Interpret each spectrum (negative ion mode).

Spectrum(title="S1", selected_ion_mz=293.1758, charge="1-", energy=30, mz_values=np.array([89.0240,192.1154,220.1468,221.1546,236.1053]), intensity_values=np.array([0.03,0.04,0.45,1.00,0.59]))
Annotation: Precursor ion composition C17H25O4-; no structure assigned. It comes off at 8.8 min.
Peak formulas, by exact mass: 220.1468: C14H20O2-• | 221.1546: C14H21O2- (loss of C3H4O2) | 236.1053: C13H16O4-•

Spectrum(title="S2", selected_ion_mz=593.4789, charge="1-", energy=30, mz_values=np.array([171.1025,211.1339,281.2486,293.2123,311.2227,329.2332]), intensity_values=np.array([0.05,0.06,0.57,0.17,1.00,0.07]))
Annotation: The ion is C36H65O6-. Likely class: Fatty Acyls. Confidence 1.00. It comes off at 8.8 min.
Peak formulas, by exact mass: 171.1025: C9H15O3- | 211.1339: C12H19O3- | 281.2486: C18H33O2- | 293.2123: C18H29O3- | 311.2227: C18H31O4- | 329.2332: C18H33O5-

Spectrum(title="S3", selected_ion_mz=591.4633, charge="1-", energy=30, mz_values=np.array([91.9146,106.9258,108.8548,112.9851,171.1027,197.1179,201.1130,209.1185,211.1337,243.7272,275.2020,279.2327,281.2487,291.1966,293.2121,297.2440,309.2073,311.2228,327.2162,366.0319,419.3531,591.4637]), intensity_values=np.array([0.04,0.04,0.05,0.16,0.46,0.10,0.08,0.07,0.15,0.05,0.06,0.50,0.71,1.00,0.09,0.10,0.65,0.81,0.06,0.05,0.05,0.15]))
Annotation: The ion is C36H63O6-. Likely class: Fatty Acyls. Confidence 1.00. It comes off at 8.8 min.
Peak formulas, by exact mass: 171.1027: C9H15O3- | 197.1179: C11H17O3- | 201.1130: C10H17O4- | 209.1185: C12H17O3- | 211.1337: C12H19O3- | 275.2020: C18H27O2- | 279.2327: C18H31O2- | 281.2487: C18H33O2- | 291.1966: C18H27O3- | 293.2121: C18H29O3- | 297.2440: C18H33O3- | 309.2073: C18H29O4- | 311.2228: C18H31O4- | 327.2162: C18H31O5- | 419.3531: C27H47O3- (loss of C9H16O3) | 591.4637: C36H63O6- (precursor)

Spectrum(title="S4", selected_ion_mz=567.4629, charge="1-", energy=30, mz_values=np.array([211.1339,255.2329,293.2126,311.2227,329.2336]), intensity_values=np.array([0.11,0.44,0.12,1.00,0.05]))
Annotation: The ion is C34H63O6-. Likely class: Fatty Acyls. Confidence 0.99. It comes off at 8.9 min.
Peak formulas, by exact mass: 211.1339: C12H19O3- | 255.2329: C16H31O2- | 293.2126: C18H29O3- | 311.2227: C18H31O4- | 329.2336: C18H33O5-

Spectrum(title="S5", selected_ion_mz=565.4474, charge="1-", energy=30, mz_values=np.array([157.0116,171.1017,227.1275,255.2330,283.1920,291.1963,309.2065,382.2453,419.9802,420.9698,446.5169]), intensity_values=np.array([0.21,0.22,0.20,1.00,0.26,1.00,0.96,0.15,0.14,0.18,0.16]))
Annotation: Ion formula probably C34H61O6-. Likely class: Fatty Acyls. Confidence 0.75. It comes off at 8.9 min.
Peak formulas, by exact mass: 171.1017: C9H15O3- | 227.1275: C12H19O4- | 255.2330: C16H31O2- | 283.1920: C16H27O4- | 291.1963: C18H27O3- | 309.2065: C18H29O4-

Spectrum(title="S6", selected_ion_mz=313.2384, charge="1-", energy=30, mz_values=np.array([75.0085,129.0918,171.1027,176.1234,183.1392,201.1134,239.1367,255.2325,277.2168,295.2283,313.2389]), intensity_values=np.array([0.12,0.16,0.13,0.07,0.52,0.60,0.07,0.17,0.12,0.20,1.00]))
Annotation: The ion is C18H33O4-. Likely class: Fatty Acyls. Confidence 1.00. It comes off at 8.9 min.
Peak formulas, by exact mass: 75.0085: C2H3O3- | 129.0918: C7H13O2- (loss of C11H20O2) | 171.1027: C9H15O3- (loss of C9H18O) | 183.1392: C11H19O2- (loss of C7H14O2) | 201.1134: C10H17O4- (loss of C8H16) | 255.2325: C16H31O2- (loss of C2H2O2) | 277.2168: C18H29O2- (loss of 2 H2O) | 295.2283: C18H31O3- (loss of H2O) | 313.2389: C18H33O4- (precursor)

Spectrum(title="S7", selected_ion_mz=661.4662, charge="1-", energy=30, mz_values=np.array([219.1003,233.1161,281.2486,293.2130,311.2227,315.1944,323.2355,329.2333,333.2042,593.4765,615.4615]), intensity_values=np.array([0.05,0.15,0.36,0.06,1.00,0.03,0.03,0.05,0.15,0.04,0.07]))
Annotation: The ion is C37H66NaO8-. Likely class: Fatty Acyls. Another ion of the same compound would help confirm this. Confidence 0.96. It comes off at 8.9 min.
Peak formulas, by exact mass: 219.1003: C11H16NaO3- | 233.1161: C12H18NaO3- | 281.2486: C18H33O2- | 293.2130: C18H29O3- | 311.2227: C18H31O4- | 329.2333: C18H33O5- | 333.2042: C18H30NaO4- | 615.4615: C36H64NaO6- (loss of CH2O2)

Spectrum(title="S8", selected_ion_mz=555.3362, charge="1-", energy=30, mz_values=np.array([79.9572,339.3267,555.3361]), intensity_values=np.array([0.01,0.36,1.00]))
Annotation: Likely formula C30H52O7S ([M-H]-, ion C30H51O7S-). Confidence 0.95. It comes off at 8.9 min.
Peak formulas, by exact mass: 339.3267: C22H43O2- | 555.3361: C30H51O7S- (precursor)

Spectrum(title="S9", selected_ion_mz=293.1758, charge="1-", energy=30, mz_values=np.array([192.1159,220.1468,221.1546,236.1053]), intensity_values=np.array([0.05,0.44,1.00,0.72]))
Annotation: The ion is best explained as C17H25O4-. It comes off at 8.9 min.
Peak formulas, by exact mass: 220.1468: C14H20O2-• | 221.1546: C14H21O2- (loss of C3H4O2) | 236.1053: C13H16O4-•

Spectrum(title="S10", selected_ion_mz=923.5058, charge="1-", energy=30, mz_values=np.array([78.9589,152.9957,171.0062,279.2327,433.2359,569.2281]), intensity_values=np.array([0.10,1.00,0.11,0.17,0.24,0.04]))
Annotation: Level 3: C45H82O15P2 | [M-H]- | *OCC(O)COP(=O)(O)OCC(O)COP(=O)(O)OCC(O)CO* with * = 2 chains, 36:4 in total or isomer. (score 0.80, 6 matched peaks). It comes off at 8.9 min.
Peak formulas, by exact mass: 78.9589: O3P- | 152.9957: C3H6O5P- | 171.0062: C3H8O6P- | 279.2327: C18H31O2-

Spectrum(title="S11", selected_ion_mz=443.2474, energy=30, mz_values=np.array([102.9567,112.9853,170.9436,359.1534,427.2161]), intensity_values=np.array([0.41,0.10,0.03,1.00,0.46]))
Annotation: No confident match or formula. It comes off at 9.0 min.

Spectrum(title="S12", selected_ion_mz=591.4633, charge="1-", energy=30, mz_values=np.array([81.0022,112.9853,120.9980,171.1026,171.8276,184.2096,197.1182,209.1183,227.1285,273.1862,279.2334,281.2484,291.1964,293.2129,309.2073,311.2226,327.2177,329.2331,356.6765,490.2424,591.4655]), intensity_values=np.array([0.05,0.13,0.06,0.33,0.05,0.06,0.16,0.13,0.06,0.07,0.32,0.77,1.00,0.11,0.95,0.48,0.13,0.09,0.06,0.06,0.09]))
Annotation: The ion is C36H63O6-. Likely class: Fatty Acyls. Confidence 0.99. It comes off at 9.0 min.
Peak formulas, by exact mass: 171.1026: C9H15O3- | 197.1182: C11H17O3- | 209.1183: C12H17O3- | 227.1285: C12H19O4- | 273.1862: C18H25O2- | 279.2334: C18H31O2- | 281.2484: C18H33O2- | 291.1964: C18H27O3- | 293.2129: C18H29O3- | 309.2073: C18H29O4- | 311.2226: C18H31O4- | 327.2177: C18H31O5- | 329.2331: C18H33O5- | 591.4655: C36H63O6- (precursor)

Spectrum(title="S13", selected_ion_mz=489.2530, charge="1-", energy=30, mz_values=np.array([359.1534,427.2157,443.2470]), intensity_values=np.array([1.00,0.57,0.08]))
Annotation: Unknown. It comes off at 9.0 min.

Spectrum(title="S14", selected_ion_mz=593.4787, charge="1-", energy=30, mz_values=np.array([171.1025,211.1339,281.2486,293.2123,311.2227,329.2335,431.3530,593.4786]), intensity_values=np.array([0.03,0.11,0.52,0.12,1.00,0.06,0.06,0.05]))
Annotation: The ion is C36H65O6-. Likely class: Fatty Acyls. Confidence 1.00. It comes off at 9.0 min.
Peak formulas, by exact mass: 211.1339: C12H19O3- | 281.2486: C18H33O2- | 293.2123: C18H29O3- | 311.2227: C18H31O4- | 329.2335: C18H33O5- | 431.3530: C28H47O3- (loss of C8H18O3) | 593.4786: C36H65O6- (precursor)

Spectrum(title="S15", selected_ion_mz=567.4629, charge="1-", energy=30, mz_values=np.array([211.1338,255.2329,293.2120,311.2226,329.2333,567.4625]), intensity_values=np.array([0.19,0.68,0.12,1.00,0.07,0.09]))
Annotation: The ion is C34H63O6-. Likely class: Fatty Acyls. Confidence 0.99. It comes off at 9.0 min.
Peak formulas, by exact mass: 211.1338: C12H19O3- | 255.2329: C16H31O2- | 293.2120: C18H29O3- | 311.2226: C18H31O4- | 329.2333: C18H33O5- | 567.4625: C34H63O6- (precursor)

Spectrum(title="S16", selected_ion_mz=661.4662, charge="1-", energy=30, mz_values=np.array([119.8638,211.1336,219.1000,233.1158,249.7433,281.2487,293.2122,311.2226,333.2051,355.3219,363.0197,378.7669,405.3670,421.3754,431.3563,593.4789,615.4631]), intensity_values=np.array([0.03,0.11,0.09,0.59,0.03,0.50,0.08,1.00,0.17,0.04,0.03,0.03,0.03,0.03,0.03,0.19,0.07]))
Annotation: The ion is C37H66NaO8-. Likely class: Fatty Acyls. Another ion of the same compound would help confirm this. Confidence 0.97. It comes off at 9.0 min.
Peak formulas, by exact mass: 211.1336: C12H19O3- | 219.1000: C11H16NaO3- | 233.1158: C12H18NaO3- | 281.2487: C18H33O2- | 293.2122: C18H29O3- | 311.2226: C18H31O4- | 355.3219: C22H43O3- | 615.4631: C36H64NaO6- (loss of CH2O2)

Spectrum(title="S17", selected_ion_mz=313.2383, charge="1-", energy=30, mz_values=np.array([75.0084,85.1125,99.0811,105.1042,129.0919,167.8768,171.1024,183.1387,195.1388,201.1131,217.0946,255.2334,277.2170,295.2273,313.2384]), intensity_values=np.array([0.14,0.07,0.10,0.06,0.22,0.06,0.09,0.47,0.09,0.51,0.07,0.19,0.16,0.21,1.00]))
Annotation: The ion is C18H33O4-. Likely class: Fatty Acyls. May be an in-source fragment. Confidence 1.00. It comes off at 9.0 min.
Peak formulas, by exact mass: 75.0084: C2H3O3- | 99.0811: C6H11O- | 129.0919: C7H13O2- (loss of C11H20O2) | 171.1024: C9H15O3- (loss of C9H18O) | 183.1387: C11H19O2- (loss of C7H14O2) | 195.1388: C12H19O2- (loss of C6H14O2) | 201.1131: C10H17O4- (loss of C8H16) | 255.2334: C16H31O2- (loss of C2H2O2) | 277.2170: C18H29O2- (loss of 2 H2O) | 295.2273: C18H31O3- (loss of H2O) | 313.2384: C18H33O4- (precursor)

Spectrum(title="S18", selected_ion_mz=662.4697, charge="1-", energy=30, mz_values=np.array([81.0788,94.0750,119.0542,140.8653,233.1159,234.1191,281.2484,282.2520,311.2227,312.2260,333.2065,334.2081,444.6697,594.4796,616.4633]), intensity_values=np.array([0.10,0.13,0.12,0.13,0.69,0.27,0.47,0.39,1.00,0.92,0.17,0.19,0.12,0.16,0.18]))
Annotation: Unknown. It comes off at 9.0 min.

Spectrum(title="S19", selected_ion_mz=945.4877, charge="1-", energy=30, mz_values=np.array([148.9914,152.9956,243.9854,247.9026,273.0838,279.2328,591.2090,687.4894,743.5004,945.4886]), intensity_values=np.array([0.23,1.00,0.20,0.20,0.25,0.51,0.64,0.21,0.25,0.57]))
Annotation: [M+Na-2H]- of C45H82O15P2: DLCL 36:4, CCCCCC=CC=CCCCCCCCCC(=O)OCC(O)COP(=O)(O)OCC(O)COP(=O)(O)OCC(O)COC(=O)CCCCCCCCC=CC=CCCCCC, or an isomer much like it. Likely class: Glycerophospholipids. Another ion of the same compound would help confirm this. Confidence 0.91. It comes off at 9.0 min.
Peak formulas, by exact mass: 279.2328: C18H31O2- | 945.4886: C45H80NaO15P2- (precursor)

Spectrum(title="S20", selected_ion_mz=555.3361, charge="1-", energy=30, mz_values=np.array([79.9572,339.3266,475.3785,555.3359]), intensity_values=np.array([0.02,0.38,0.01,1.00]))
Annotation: Likely formula C30H52O7S ([M-H]-, ion C30H51O7S-). Confidence 0.95. It comes off at 9.0 min.
Peak formulas, by exact mass: 339.3266: C22H43O2- | 555.3359: C30H51O7S- (precursor)

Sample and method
Source: Helicoverpa armigera
Acquired on: Thermo Fusion Tribrid Orbitrap
Preparation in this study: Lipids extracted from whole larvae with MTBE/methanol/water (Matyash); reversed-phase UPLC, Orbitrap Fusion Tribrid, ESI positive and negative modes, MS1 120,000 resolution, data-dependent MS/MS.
Study design: Helicoverpa armigera larvae were fed an artificial diet with or without a recombinant Capsicum annuum protease inhibitor (rCanPI-7). Whole larvae were sampled at early, mid and late response times for lipidomics to study metabolic and lipid adaptation to dietary protease inhibitor stress.
Run details: method: negative mode; time: late response (48 h); material: whole larvae; medium: artificial diet; treatment: artificial diet (control)
Data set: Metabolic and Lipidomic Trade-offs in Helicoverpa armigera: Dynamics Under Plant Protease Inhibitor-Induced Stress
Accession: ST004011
